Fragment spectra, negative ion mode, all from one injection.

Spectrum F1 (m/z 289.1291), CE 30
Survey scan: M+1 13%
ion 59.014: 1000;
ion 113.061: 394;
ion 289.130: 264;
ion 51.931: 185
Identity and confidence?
Composition C13H21O7-; not identified further. (p = 0.92). RT 2.0 min.
Peaks: m/z 289.130 C13H21O7- precursor; m/z 113.061 C6H9O2-; m/z 59.014 C2H3O2-

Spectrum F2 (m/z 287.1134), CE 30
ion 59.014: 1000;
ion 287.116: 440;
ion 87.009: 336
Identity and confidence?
Composition C13H19O7-; not identified further. (p = 0.96). RT 2.0 min.
Peaks: m/z 287.116 C13H19O7- precursor; m/z 87.009 C3H3O3-; m/z 59.014 C2H3O2-

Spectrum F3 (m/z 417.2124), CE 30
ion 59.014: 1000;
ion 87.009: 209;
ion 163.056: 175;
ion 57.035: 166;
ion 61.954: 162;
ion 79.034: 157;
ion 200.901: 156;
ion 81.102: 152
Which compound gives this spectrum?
Composition C20H33O9-; not identified further. (p = 0.97). RT 2.0 min.
Peaks: m/z 163.056 C13H7-; m/z 87.009 C3H3O3-; m/z 59.014 C2H3O2-; m/z 57.035 C3H5O-

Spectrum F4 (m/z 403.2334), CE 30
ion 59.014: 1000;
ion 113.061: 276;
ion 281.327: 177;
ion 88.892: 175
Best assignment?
Composition C20H35O8-; not identified further. (p = 0.90). RT 2.0 min.
Peaks: m/z 113.061 C6H9O2-; m/z 59.014 C2H3O2-

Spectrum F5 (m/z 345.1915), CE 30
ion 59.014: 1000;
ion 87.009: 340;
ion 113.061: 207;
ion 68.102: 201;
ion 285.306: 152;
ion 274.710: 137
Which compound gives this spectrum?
Composition C17H29O7-; not identified further. (p = 0.97). RT 2.0 min.
Peaks: m/z 113.061 C6H9O2-; m/z 87.009 C3H3O3-; m/z 59.014 C2H3O2-

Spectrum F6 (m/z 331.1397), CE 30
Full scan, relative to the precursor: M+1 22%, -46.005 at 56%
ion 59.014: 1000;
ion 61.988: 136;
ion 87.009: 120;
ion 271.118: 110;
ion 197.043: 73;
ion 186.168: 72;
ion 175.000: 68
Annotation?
Composition C15H23O8-; not identified further. (p = 0.99). RT 2.0 min.
Peaks: m/z 271.118 C13H19O6-; m/z 87.009 C3H3O3-; m/z 59.014 C2H3O2-

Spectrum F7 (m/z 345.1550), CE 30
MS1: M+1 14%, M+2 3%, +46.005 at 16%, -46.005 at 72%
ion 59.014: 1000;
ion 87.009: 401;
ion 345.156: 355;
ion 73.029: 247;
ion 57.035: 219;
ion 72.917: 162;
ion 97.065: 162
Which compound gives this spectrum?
Composition C16H25O8-; not identified further. (p = 0.97). RT 2.0 min.
Peaks: m/z 345.156 C16H25O8- precursor; m/z 97.065 C6H9O-; m/z 87.009 C3H3O3-; m/z 73.029 C3H5O2-; m/z 59.014 C2H3O2-; m/z 57.035 C3H5O-

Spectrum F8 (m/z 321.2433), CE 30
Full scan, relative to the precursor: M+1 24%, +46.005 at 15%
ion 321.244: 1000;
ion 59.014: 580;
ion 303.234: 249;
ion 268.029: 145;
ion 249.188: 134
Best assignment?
Ion C20H33O3-, likely [M-H]- of C20H34O3; structure open. (p = 0.95). RT 2.0 min.
Peaks: m/z 321.244 C20H33O3- precursor; m/z 59.014 C2H3O2-

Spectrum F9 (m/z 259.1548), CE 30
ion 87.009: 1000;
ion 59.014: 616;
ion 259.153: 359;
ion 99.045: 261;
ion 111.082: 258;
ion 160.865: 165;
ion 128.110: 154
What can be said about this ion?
Composition C13H23O5-; not identified further. (p = 1.00). RT 2.0 min.
Peaks: m/z 259.153 C13H23O5- precursor; m/z 111.082 C7H11O-; m/z 99.045 C5H7O2-; m/z 87.009 C3H3O3-; m/z 59.014 C2H3O2-

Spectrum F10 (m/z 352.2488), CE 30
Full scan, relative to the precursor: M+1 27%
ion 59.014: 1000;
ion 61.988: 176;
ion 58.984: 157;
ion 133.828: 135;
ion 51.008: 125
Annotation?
Composition C20H34NO4-; not identified further. (p = 0.93). RT 2.0 min.
Peaks: m/z 59.014 C2H3O2-

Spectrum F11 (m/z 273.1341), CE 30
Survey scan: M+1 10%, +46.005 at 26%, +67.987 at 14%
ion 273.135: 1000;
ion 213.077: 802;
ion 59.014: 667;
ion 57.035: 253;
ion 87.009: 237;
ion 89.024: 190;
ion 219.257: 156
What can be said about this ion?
Composition C13H21O6-; not identified further. (p = 1.00). RT 2.1 min.
Peaks: m/z 273.135 C13H21O6- precursor; m/z 213.077 C10H13O5-; m/z 89.024 C3H5O3-; m/z 87.009 C3H3O3-; m/z 59.014 C2H3O2-; m/z 57.035 C3H5O-

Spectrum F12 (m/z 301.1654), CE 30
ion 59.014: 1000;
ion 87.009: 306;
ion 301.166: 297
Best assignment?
Composition C15H25O6-; not identified further. (p = 1.00). RT 2.1 min.
Peaks: m/z 301.166 C15H25O6- precursor; m/z 87.009 C3H3O3-; m/z 59.014 C2H3O2-

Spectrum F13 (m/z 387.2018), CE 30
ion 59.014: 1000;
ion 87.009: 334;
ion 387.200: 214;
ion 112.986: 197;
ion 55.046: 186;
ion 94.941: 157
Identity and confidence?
Composition C19H31O8-; not identified further. (p = 0.90). RT 2.1 min.
Peaks: m/z 387.200 C19H31O8- precursor; m/z 87.009 C3H3O3-; m/z 59.014 C2H3O2-

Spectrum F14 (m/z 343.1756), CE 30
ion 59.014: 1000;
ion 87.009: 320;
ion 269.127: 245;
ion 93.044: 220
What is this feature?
Composition C17H27O7-; not identified further. (p = 0.94). RT 2.1 min.
Peaks: m/z 87.009 C3H3O3-; m/z 59.014 C2H3O2-

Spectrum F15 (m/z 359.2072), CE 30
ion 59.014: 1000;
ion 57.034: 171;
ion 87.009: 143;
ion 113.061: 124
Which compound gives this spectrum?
Composition C18H31O7-; not identified further. (p = 0.98). RT 2.1 min.
Peaks: m/z 113.061 C6H9O2-; m/z 87.009 C3H3O3-; m/z 59.014 C2H3O2-; m/z 57.034 C3H5O-

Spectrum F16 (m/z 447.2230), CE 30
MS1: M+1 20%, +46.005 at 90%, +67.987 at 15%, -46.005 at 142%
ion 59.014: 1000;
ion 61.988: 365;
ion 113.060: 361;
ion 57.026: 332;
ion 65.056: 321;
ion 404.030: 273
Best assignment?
Composition C21H35O10-; not identified further. (p = 0.98). RT 2.1 min.
Peaks: m/z 113.060 C6H9O2-; m/z 59.014 C2H3O2-

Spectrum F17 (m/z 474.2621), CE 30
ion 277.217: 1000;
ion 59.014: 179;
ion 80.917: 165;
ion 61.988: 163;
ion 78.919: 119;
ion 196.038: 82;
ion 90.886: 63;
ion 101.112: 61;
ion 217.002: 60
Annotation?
Composition C23H41NO7P-; not identified further. Class: Glycerophospholipids. (p = 0.94). RT 2.1 min.
Peaks: m/z 277.217 C18H29O2-; m/z 196.038 C5H11NO5P-; m/z 59.014 C2H3O2-

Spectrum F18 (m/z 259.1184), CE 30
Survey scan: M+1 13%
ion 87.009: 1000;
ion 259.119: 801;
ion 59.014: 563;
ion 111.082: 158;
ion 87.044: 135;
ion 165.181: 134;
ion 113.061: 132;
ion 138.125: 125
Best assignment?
Composition C12H19O6-; not identified further. (p = 0.99). RT 2.1 min.
Peaks: m/z 259.119 C12H19O6- precursor; m/z 113.061 C6H9O2-; m/z 111.082 C7H11O-; m/z 87.044 C4H7O2-; m/z 87.009 C3H3O3-; m/z 59.014 C2H3O2-

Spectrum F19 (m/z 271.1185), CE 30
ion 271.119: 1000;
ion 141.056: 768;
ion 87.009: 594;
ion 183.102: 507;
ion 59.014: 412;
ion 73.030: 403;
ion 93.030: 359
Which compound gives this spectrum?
Composition C13H19O6-; not identified further. (p = 0.99). RT 2.1 min.
Peaks: m/z 271.119 C13H19O6- precursor; m/z 183.102 C10H15O3-; m/z 141.056 C7H9O3-; m/z 87.009 C3H3O3-; m/z 73.030 C3H5O2-; m/z 59.014 C2H3O2-

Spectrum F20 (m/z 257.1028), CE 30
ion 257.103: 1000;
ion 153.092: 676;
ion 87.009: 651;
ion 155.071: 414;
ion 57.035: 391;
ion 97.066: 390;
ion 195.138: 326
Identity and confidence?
Composition C12H17O6-; not identified further. (p = 0.99). RT 2.1 min.
Peaks: m/z 257.103 C12H17O6- precursor; m/z 155.071 C8H11O3-; m/z 153.092 C9H13O2-; m/z 97.066 C6H9O-; m/z 87.009 C3H3O3-; m/z 57.035 C3H5O-

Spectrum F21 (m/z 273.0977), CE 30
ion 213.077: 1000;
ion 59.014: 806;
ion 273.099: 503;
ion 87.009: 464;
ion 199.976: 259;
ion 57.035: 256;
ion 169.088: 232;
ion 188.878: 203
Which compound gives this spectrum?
Composition C12H17O7-; not identified further. (p = 0.99). RT 2.1 min.
Peaks: m/z 273.099 C12H17O7- precursor; m/z 213.077 C10H13O5-; m/z 87.009 C3H3O3-; m/z 59.014 C2H3O2-; m/z 57.035 C3H5O-

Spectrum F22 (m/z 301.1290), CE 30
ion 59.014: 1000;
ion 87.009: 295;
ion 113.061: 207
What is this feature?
Composition C14H21O7-; not identified further. (p = 0.91). RT 2.1 min.
Peaks: m/z 113.061 C6H9O2-; m/z 87.009 C3H3O3-; m/z 59.014 C2H3O2-

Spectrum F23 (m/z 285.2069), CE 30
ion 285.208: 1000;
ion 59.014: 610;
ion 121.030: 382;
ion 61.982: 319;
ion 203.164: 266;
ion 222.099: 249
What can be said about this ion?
Composition C16H29O4-; not identified further. (p = 0.93). RT 2.1 min.
Peaks: m/z 285.208 C16H29O4- precursor; m/z 203.164 C11H23O3-; m/z 121.030 C7H5O2-; m/z 59.014 C2H3O2-

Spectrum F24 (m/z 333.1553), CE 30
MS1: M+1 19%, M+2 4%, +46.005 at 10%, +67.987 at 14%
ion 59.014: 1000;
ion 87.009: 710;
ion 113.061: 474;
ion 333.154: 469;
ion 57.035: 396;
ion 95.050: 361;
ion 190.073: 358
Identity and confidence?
Composition C15H25O8-; not identified further. (p = 0.98). RT 2.1 min.
Peaks: m/z 333.154 C15H25O8- precursor; m/z 113.061 C6H9O2-; m/z 95.050 C6H7O-; m/z 87.009 C3H3O3-; m/z 59.014 C2H3O2-; m/z 57.035 C3H5O-

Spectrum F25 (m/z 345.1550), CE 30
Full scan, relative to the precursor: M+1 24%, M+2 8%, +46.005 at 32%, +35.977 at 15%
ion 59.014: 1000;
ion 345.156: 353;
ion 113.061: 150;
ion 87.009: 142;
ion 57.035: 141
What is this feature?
Composition C16H25O8-; not identified further. (p = 0.97). RT 2.1 min.
Peaks: m/z 345.156 C16H25O8- precursor; m/z 113.061 C6H9O2-; m/z 87.009 C3H3O3-; m/z 59.014 C2H3O2-; m/z 57.035 C3H5O-

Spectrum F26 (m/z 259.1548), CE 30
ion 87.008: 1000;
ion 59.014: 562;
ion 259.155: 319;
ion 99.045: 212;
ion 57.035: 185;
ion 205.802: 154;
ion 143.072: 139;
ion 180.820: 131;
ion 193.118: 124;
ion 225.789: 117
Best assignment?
Composition C13H23O5-; not identified further. (p = 1.00). RT 2.1 min.
Peaks: m/z 259.155 C13H23O5- precursor; m/z 143.072 C7H11O3-; m/z 99.045 C5H7O2-; m/z 87.008 C3H3O3-; m/z 59.014 C2H3O2-; m/z 57.035 C3H5O-

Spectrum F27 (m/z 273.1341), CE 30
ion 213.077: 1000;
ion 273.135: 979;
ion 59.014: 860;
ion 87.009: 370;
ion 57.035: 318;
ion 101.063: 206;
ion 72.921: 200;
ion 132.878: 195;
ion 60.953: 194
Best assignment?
Composition C13H21O6-; not identified further. (p = 1.00). RT 2.2 min.
Peaks: m/z 273.135 C13H21O6- precursor; m/z 213.077 C10H13O5-; m/z 87.009 C3H3O3-; m/z 59.014 C2H3O2-; m/z 57.035 C3H5O-

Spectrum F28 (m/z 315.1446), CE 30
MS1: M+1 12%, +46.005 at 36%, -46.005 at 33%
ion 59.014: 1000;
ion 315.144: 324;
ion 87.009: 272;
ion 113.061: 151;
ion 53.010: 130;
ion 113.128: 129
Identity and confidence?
Ion formula probably C15H23O7-. (p = 0.72). RT 2.2 min.
Peaks: m/z 315.144 C15H23O7- precursor; m/z 113.061 C6H9O2-; m/z 87.009 C3H3O3-; m/z 59.014 C2H3O2-

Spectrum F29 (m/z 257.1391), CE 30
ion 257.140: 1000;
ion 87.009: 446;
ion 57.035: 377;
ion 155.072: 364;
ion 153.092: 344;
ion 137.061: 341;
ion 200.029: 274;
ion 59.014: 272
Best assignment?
Composition C13H21O5-; not identified further. (p = 1.00). RT 2.2 min.
Peaks: m/z 257.140 C13H21O5- precursor; m/z 155.072 C8H11O3-; m/z 153.092 C9H13O2-; m/z 137.061 C8H9O2-; m/z 87.009 C3H3O3-; m/z 59.014 C2H3O2-; m/z 57.035 C3H5O-

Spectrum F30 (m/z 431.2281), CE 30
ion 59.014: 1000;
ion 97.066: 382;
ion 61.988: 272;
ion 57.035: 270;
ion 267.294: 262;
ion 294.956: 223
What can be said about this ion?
Composition C21H35O9-; not identified further. (p = 1.00). RT 2.2 min.
Peaks: m/z 97.066 C6H9O-; m/z 59.014 C2H3O2-; m/z 57.035 C3H5O-

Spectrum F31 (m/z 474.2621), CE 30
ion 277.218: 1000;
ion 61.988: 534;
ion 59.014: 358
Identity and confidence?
Composition C23H41NO7P-; not identified further. Class: Glycerophospholipids. (p = 0.95). RT 2.2 min.
Peaks: m/z 277.218 C18H29O2-; m/z 59.014 C2H3O2-

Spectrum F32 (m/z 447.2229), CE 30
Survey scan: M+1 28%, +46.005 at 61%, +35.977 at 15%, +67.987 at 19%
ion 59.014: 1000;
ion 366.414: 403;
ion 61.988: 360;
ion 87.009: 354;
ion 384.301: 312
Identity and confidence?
Composition C21H35O10-; not identified further. (p = 0.96). RT 2.2 min.
Peaks: m/z 87.009 C3H3O3-; m/z 59.014 C2H3O2-

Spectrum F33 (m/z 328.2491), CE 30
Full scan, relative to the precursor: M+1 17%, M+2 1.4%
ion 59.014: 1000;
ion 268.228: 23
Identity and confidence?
Composition C18H34NO4-; not identified further. (p = 0.99). RT 2.2 min.
Peaks: m/z 59.014 C2H3O2-

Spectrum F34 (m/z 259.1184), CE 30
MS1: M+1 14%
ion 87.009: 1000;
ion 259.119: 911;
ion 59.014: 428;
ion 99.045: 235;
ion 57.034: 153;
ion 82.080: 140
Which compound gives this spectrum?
Composition C12H19O6-; not identified further. (p = 0.99). RT 2.2 min.
Peaks: m/z 259.119 C12H19O6- precursor; m/z 99.045 C5H7O2-; m/z 87.009 C3H3O3-; m/z 59.014 C2H3O2-; m/z 57.034 C3H5O-

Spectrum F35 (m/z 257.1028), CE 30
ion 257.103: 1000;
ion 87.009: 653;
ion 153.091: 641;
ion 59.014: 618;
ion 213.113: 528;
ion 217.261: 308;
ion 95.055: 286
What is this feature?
Composition C12H17O6-; not identified further. (p = 0.97). RT 2.2 min.
Peaks: m/z 257.103 C12H17O6- precursor; m/z 213.113 C11H17O4-; m/z 153.091 C9H13O2-; m/z 87.009 C3H3O3-; m/z 59.014 C2H3O2-

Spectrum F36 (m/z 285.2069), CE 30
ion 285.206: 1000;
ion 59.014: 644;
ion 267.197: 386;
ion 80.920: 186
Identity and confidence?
Composition C16H29O4-; not identified further. (p = 0.99). RT 2.2 min.
Peaks: m/z 285.206 C16H29O4- precursor; m/z 267.197 C16H27O3-; m/z 59.014 C2H3O2-

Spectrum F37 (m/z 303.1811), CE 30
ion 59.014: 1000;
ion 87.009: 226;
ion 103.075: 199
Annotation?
Composition C15H27O6-; not identified further. (p = 0.93). RT 2.2 min.
Peaks: m/z 87.009 C3H3O3-; m/z 59.014 C2H3O2-

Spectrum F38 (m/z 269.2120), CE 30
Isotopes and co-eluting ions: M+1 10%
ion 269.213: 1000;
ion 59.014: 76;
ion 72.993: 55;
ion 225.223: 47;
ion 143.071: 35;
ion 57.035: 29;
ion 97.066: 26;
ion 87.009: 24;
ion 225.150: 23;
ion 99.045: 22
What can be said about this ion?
Ion C16H29O3-, likely [M-H]- of C16H30O3; structure open. (p = 0.87). RT 2.2 min.
Peaks: m/z 269.213 C16H29O3- precursor; m/z 225.223 C15H29O-; m/z 225.150 C13H21O3-; m/z 143.071 C7H11O3-; m/z 99.045 C5H7O2-; m/z 97.066 C6H9O-; m/z 87.009 C3H3O3-; m/z 72.993 C2HO3-; m/z 59.014 C2H3O2-; m/z 57.035 C3H5O-

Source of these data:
Organism or sample type: Caenorhabditis elegans
Mass spectrometer: Thermo Orbitrap ID-X Tribrid
Run details: material: whole worms (day 1 adults); medium: NGM plates with OP50, 51 mM NaCl; genotype: wild type; method: negative mode lipidomics, C18; time: day 1 adult; sample source: C.Elegans tissue
Title: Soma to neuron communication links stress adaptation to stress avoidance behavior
